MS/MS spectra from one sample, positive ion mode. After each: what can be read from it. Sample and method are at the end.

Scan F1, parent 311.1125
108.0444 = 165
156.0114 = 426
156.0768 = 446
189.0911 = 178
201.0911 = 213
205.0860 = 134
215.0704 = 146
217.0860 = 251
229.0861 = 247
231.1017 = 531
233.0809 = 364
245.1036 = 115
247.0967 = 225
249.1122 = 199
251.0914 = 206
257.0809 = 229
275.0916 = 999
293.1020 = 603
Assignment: Composition C15H19O7+; not identified further. Eluted at 3.9 min.
Peak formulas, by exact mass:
  293.1020 = C15H17O6+ (H2O lost)
  275.0916 = C15H15O5+ (2 H2O lost)
  257.0809 = C15H13O4+ (3 H2O lost)
  251.0914 = C13H15O5+ (C2H4O2 lost)
  249.1122 = C14H17O4+ (CH2O3 lost)
  247.0967 = C14H15O4+ (CH2O2 + H2O lost)
  233.0809 = C13H13O4+ (C2H6O3 lost)
  231.1017 = C14H15O3+ (CH4O4 lost)
  229.0861 = C14H13O3+ (CH6O4 lost)
  217.0860 = C13H13O3+ (C2H6O4 lost)
  215.0704 = C13H11O3+ (C2H8O4 lost)
  205.0860 = C12H13O3+
  201.0911 = C13H13O2+
  189.0911 = C12H13O2+

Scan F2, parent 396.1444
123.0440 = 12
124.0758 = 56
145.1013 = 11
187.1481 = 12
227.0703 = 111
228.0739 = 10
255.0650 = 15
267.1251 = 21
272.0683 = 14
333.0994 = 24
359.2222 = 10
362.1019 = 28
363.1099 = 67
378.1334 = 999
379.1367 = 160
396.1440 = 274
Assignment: Tentative composition C22H22NO6+. Eluted at 3.9 min.
Peak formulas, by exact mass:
  396.1440 = precursor
  378.1334 = C22H20NO5+ (H2O lost)
  227.0703 = C14H11O3+
  124.0758 = C7H10NO+

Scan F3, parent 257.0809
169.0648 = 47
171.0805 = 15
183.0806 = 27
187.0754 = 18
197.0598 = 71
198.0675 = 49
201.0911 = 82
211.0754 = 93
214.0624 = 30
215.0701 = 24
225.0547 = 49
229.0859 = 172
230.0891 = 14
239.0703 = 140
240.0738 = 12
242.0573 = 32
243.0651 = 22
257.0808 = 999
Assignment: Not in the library, but it fragments like (R)Semivioxanthin (COc1cc(O)c2c(O)c3c(cc2c1)CC(C)OC3=O) offset by -18.0106 = -H2O. That gives C15H13O4+. Likely change: water lost: an anhydro form, or an in-source dehydration ion of the same compound. The formula is firmer than the structure. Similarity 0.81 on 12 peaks. Co-elutes with F1, which gives this ion as a fragment: possibly formed in the source. Eluted at 3.9 min.
Peak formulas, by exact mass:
  257.0808 = precursor
  242.0573 = C14H10O4+•
  239.0703 = C15H11O3+ (H2O lost)
  229.0859 = C14H13O3+ (CO lost)
  225.0547 = C14H9O3+ (CH4O lost)
  214.0624 = C13H10O3+•
  211.0754 = C14H11O2+ (CH2O2 lost)
  201.0911 = C13H13O2+ (C2O2 lost)
  198.0675 = C13H10O2+•
  197.0598 = C13H9O2+ (C2H4O2 lost)
  187.0754 = C12H11O2+ (C3H2O2 lost)
  183.0806 = C13H11O+ (C2H2O3 lost)

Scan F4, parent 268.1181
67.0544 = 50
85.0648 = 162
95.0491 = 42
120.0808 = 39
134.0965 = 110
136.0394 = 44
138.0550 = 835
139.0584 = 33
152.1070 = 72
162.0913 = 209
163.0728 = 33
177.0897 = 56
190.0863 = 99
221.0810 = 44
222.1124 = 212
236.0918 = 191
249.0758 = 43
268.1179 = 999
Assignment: Tentative composition C13H18NO5+. Eluted at 3.8 min.
Peak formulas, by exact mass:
  268.1179 = precursor
  236.0918 = C12H14NO4+ (CH4O lost)
  222.1124 = C12H16NO3+ (CH2O2 lost)
  221.0810 = C12H13O4+ (CH5NO lost)
  190.0863 = C11H12NO2+ (C2H6O3 lost)
  162.0913 = C10H12NO+
  152.1070 = C9H14NO+
  138.0550 = C7H8NO2+
  136.0394 = C7H6NO2+
  134.0965 = C9H12N+
  120.0808 = C8H10N+
  95.0491 = C6H7O+
  85.0648 = C5H9O+
  67.0544 = C5H7+

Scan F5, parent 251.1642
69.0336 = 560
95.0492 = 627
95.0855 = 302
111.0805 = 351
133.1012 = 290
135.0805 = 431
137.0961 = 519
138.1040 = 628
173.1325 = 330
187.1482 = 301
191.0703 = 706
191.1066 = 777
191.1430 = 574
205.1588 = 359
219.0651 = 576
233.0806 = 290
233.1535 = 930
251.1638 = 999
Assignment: Ion C15H23O3+, likely [M+H]+ of C15H22O3; structure open. Eluted at 3.7 min.
Peak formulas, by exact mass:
  251.1638 = precursor
  233.1535 = C15H21O2+ (H2O lost)
  205.1588 = C14H21O+ (CH2O2 lost)
  191.1430 = C13H19O+ (C2H4O2 lost)
  191.1066 = C12H15O2+ (C3H8O lost)
  187.1482 = C14H19+ (CH2O2 + H2O lost)
  173.1325 = C13H17+ (C2H6O3 lost)
  137.0961 = C9H13O+
  135.0805 = C9H11O+
  133.1012 = C10H13+
  111.0805 = C7H11O+
  95.0855 = C7H11+
  95.0492 = C6H7O+
  69.0336 = C4H5O+

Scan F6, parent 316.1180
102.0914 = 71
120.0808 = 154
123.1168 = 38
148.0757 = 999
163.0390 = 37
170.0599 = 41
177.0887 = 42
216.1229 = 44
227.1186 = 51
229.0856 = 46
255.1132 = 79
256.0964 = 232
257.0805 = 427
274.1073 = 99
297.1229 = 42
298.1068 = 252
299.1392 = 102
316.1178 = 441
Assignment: Tentative composition C17H18NO5+. Eluted at 3.8 min.
Peak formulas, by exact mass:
  316.1178 = precursor
  298.1068 = C17H16NO4+ (H2O lost)
  274.1073 = C15H16NO4+ (C2H2O lost)
  257.0805 = C15H13O4+ (C2H5NO lost)
  256.0964 = C15H14NO3+ (C2H4O2 lost)
  229.0856 = C14H13O3+ (C3H5NO2 lost)
  170.0599 = C11H8NO+
  148.0757 = C9H10NO+
  120.0808 = C8H10N+
  102.0914 = C5H12NO+

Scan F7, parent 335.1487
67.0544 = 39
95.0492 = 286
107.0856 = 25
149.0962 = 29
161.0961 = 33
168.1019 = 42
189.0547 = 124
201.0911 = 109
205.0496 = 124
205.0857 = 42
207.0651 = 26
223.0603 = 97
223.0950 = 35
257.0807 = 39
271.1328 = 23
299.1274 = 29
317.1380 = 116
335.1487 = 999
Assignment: Composition C18H23O6+; not identified further. Eluted at 3.7 min.
Peak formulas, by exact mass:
  335.1487 = precursor
  317.1380 = C18H21O5+ (H2O lost)
  299.1274 = C18H19O4+ (2 H2O lost)
  271.1328 = C17H19O3+ (CH2O2 + H2O lost)
  257.0807 = C15H13O4+ (C3H10O2 lost)
  223.0603 = C11H11O5+
  207.0651 = C11H11O4+
  205.0857 = C12H13O3+
  205.0496 = C11H9O4+
  201.0911 = C13H13O2+
  189.0547 = C11H9O3+
  161.0961 = C11H13O+
  149.0962 = C10H13O+
  107.0856 = C8H11+
  95.0492 = C6H7O+
  67.0544 = C5H7+

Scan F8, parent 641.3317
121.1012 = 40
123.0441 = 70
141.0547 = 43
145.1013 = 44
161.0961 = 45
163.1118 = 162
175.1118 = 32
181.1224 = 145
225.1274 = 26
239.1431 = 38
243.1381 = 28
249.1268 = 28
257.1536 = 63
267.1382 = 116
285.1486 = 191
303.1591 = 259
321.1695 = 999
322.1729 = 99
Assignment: Composition C36H49O10+; not identified further. Eluted at 3.9 min.
Peak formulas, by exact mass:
  321.1695 = C18H25O5+
  303.1591 = C18H23O4+
  285.1486 = C18H21O3+
  267.1382 = C18H19O2+
  257.1536 = C17H21O2+
  181.1224 = C11H17O2+
  163.1118 = C11H15O+
  161.0961 = C11H13O+
  145.1013 = C11H13+
  141.0547 = C7H9O3+
  123.0441 = C7H7O2+
  121.1012 = C9H13+

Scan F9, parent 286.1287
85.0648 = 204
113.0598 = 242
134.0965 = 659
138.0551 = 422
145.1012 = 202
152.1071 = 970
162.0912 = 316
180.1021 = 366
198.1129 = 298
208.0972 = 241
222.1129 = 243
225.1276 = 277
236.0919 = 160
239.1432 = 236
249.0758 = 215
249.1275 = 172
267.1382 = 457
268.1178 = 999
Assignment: Tentative composition C13H20NO6+. Eluted at 3.8 min.
Peak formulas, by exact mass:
  268.1178 = C13H18NO5+ (H2O lost)
  236.0919 = C12H14NO4+ (CH6O2 lost)
  222.1129 = C12H16NO3+ (CH2O2 + H2O lost)
  208.0972 = C11H14NO3+ (C2H6O3 lost)
  198.1129 = C10H16NO3+ (C3H4O3 lost)
  180.1021 = C10H14NO2+
  162.0912 = C10H12NO+
  152.1071 = C9H14NO+
  145.1012 = C11H13+
  138.0551 = C7H8NO2+
  134.0965 = C9H12N+
  113.0598 = C6H9O2+
  85.0648 = C5H9O+

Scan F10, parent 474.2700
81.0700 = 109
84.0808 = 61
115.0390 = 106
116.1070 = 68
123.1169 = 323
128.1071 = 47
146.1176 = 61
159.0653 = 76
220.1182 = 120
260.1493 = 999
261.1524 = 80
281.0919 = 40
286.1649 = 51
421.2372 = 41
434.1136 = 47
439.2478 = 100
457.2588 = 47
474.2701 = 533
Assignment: Ion C23H40NO9+, likely [M+H]+ of C23H39NO9; structure open. Class: Carboxylic acids and derivatives. Eluted at 3.7 min.
Peak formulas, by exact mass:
  474.2701 = precursor
  286.1649 = C14H24NO5+
  260.1493 = C12H22NO5+
  220.1182 = C9H18NO5+
  159.0653 = C7H11O4+
  146.1176 = C7H16NO2+
  128.1071 = C7H14NO+
  123.1169 = C9H15+
  116.1070 = C6H14NO+
  115.0390 = C5H7O3+
  84.0808 = C5H10N+
  81.0700 = C6H9+
Structure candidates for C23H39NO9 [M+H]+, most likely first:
  22% COC(=O)CCC(=O)OCCOCCN1C(C)(C)CC(OC(=O)CCC(=O)OC)CC1(C)C (in silico)
  78% none of these

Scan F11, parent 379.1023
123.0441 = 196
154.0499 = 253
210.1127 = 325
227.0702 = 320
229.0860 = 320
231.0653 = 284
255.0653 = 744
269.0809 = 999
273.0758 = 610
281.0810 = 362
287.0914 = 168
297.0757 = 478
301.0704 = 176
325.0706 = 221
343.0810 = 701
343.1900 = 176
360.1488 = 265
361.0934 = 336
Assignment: Ion C18H19O9+, likely [M+H]+ of C18H18O9; structure open. Eluted at 3.9 min.
Peak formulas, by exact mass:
  343.0810 = C18H15O7+ (2 H2O lost)
  325.0706 = C18H13O6+ (3 H2O lost)
  301.0704 = C16H13O6+ (C2H6O3 lost)
  297.0757 = C17H13O5+ (CH6O4 lost)
  287.0914 = C16H15O5+ (C2H4O4 lost)
  281.0810 = C17H13O4+ (CH6O5 lost)
  273.0758 = C15H13O5+
  269.0809 = C16H13O4+
  255.0653 = C15H11O4+
  231.0653 = C13H11O4+
  229.0860 = C14H13O3+
  227.0702 = C14H11O3+
  123.0441 = C7H7O2+
Structure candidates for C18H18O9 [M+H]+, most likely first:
  32% Alternatain C, COc1cc(O)c2c(c1)C1=CC3OC(O)(C(=O)O)CC3(O)CC1(C)OC2=O
  68% none of these

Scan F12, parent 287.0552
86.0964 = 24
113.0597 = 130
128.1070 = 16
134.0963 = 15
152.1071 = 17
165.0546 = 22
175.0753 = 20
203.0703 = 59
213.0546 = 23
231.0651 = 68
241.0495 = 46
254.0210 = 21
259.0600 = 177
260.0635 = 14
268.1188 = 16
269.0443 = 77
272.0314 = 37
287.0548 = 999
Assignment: Precursor ion composition C15H11O6+; no structure assigned. Eluted at 3.8 min.
Peak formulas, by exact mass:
  287.0548 = precursor
  272.0314 = C14H8O6+•
  269.0443 = C15H9O5+ (H2O lost)
  259.0600 = C14H11O5+ (CO lost)
  241.0495 = C14H9O4+ (CH2O2 lost)
  231.0651 = C13H11O4+ (C2O2 lost)
  213.0546 = C13H9O3+ (C2H2O3 lost)
  203.0703 = C12H11O3+ (C3O3 lost)

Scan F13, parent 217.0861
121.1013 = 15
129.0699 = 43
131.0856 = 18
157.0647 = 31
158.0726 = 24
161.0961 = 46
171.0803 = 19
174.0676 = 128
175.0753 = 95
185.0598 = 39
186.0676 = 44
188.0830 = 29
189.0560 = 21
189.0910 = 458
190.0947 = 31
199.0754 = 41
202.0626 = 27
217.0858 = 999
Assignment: Composition C13H13O3+; not identified further. Eluted at 3.8 min.
Peak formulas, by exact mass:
  217.0858 = precursor
  199.0754 = C13H11O2+ (H2O lost)
  189.0910 = C12H13O2+ (CO lost)
  185.0598 = C12H9O2+ (CH4O lost)
  175.0753 = C11H11O2+ (C2H2O lost)
  174.0676 = C11H10O2+•
  171.0803 = C12H11O+ (CH2O2 lost)
  161.0961 = C11H13O+ (C2O2 lost)
  157.0647 = C11H9O+ (C2H4O2 lost)
  129.0699 = C10H9+ (C3H4O3 lost)

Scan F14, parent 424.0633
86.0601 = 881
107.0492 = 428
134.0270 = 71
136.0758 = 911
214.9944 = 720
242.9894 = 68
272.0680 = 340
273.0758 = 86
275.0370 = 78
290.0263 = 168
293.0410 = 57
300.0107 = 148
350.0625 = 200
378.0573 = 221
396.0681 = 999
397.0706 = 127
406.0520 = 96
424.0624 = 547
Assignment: Ion C17H18N3O6S2+, likely [M+H]+ of C17H17N3O6S2; structure open. Eluted at 3.7 min.
Peak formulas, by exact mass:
  424.0624 = precursor
  406.0520 = C17H16N3O5S2+ (H2O lost)
  396.0681 = C16H18N3O5S2+ (CO lost)
  378.0573 = C16H16N3O4S2+ (CH2O2 lost)
  350.0625 = C15H16N3O3S2+ (C2H2O3 lost)
  300.0107 = C10H10N3O4S2+
  293.0410 = C13H13N2O2S2+
  290.0263 = C9H12N3O4S2+
  136.0758 = C8H10NO+
  134.0270 = C4H8NO2S+
  107.0492 = C7H7O+
  86.0601 = C4H8NO+

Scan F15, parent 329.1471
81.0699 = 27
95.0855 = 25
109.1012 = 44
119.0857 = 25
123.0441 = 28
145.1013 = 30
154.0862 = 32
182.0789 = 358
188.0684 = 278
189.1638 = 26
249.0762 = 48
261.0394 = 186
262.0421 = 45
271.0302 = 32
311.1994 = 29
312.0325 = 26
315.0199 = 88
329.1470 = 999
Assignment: Ion C16H22N2NaO4+, likely [M+Na]+ of C16H22N2O4; structure open. Class: Carboxylic acids and derivatives. Eluted at 3.8 min.
Peak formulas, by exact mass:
  329.1470 = precursor
  189.1638 = C14H21+
  188.0684 = C9H11NNaO2+
  182.0789 = C7H13NNaO3+
  154.0862 = C8H12NO2+
  145.1013 = C11H13+
  123.0441 = C7H7O2+
  119.0857 = C9H11+
  109.1012 = C8H13+
  95.0855 = C7H11+
  81.0699 = C6H9+

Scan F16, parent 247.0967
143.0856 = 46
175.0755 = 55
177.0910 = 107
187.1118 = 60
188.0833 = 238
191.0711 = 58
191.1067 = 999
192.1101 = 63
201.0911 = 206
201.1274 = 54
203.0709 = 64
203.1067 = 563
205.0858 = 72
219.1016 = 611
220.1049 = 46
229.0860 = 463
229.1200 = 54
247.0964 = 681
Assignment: Composition C14H15O4+; not identified further. Eluted at 3.9 min.
Peak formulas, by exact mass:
  247.0964 = precursor
  229.0860 = C14H13O3+ (H2O lost)
  219.1016 = C13H15O3+ (CO lost)
  205.0858 = C12H13O3+ (C2H2O lost)
  203.1067 = C13H15O2+ (CO2 lost)
  203.0709 = C12H11O3+ (C2H4O lost)
  201.0911 = C13H13O2+ (CH2O2 lost)
  191.1067 = C12H15O2+ (C2O2 lost)
  191.0711 = C11H11O3+ (C3H4O lost)
  188.0833 = C12H12O2+•
  177.0910 = C11H13O2+ (C3H2O2 lost)
  175.0755 = C11H11O2+ (C3H4O2 lost)
  143.0856 = C11H11+

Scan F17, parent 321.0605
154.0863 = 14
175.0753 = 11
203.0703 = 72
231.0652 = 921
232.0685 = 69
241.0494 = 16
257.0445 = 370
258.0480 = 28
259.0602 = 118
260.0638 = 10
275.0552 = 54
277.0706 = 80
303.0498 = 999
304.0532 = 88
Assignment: Composition C15H13O8+; not identified further. Eluted at 3.7 min.
Peak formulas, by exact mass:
  303.0498 = C15H11O7+ (H2O lost)
  277.0706 = C14H13O6+ (CO2 lost)
  275.0552 = C14H11O6+ (CH2O2 lost)
  259.0602 = C14H11O5+ (CH2O3 lost)
  257.0445 = C14H9O5+ (CH2O2 + H2O lost)
  231.0652 = C13H11O4+ (C2H2O4 lost)
  203.0703 = C12H11O3+

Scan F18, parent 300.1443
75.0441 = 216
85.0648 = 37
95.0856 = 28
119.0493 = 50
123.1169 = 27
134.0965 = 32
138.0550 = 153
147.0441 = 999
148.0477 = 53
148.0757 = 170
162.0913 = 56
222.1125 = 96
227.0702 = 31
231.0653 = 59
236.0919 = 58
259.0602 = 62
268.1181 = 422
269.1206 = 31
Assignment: Ion C14H22NO6+, likely [M+H]+ of C14H21NO6; structure open. Eluted at 3.8 min.
Peak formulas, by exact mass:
  268.1181 = C13H18NO5+ (CH4O lost)
  236.0919 = C12H14NO4+ (C2H8O2 lost)
  222.1125 = C12H16NO3+ (C2H6O3 lost)
  162.0913 = C10H12NO+
  148.0757 = C9H10NO+
  147.0441 = C9H7O2+
  138.0550 = C7H8NO2+
  119.0493 = C8H7O+
  75.0441 = C3H7O2+

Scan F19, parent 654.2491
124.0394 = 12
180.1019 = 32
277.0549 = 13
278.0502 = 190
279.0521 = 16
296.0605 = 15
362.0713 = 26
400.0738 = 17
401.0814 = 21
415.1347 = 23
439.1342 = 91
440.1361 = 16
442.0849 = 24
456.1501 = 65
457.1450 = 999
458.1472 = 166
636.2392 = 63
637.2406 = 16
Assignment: Ion C28H35F3N7O8+; neutral C28H34F3N7O8, RDBE 14; structure open. Eluted at 4.0 min.
Peak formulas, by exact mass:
  636.2392 = C28H33F3N7O7+ (H2O lost)
  278.0502 = C8H7F3N5O3+

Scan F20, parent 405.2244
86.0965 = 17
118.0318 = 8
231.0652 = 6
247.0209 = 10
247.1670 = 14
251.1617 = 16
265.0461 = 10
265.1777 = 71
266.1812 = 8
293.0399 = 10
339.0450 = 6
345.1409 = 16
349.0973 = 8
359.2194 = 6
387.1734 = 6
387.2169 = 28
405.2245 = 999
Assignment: Not annotated. Eluted at 3.8 min.

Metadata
Source: Alternaria
Instrument: Q Exactive
Time: 3 weeks
Method: C18 reverse phase, positive ESI, Q Exactive
Extract: ethyl acetate
Material: fungal culture extract
Title: Chemical and Genetic Fungal Diversity
MassIVE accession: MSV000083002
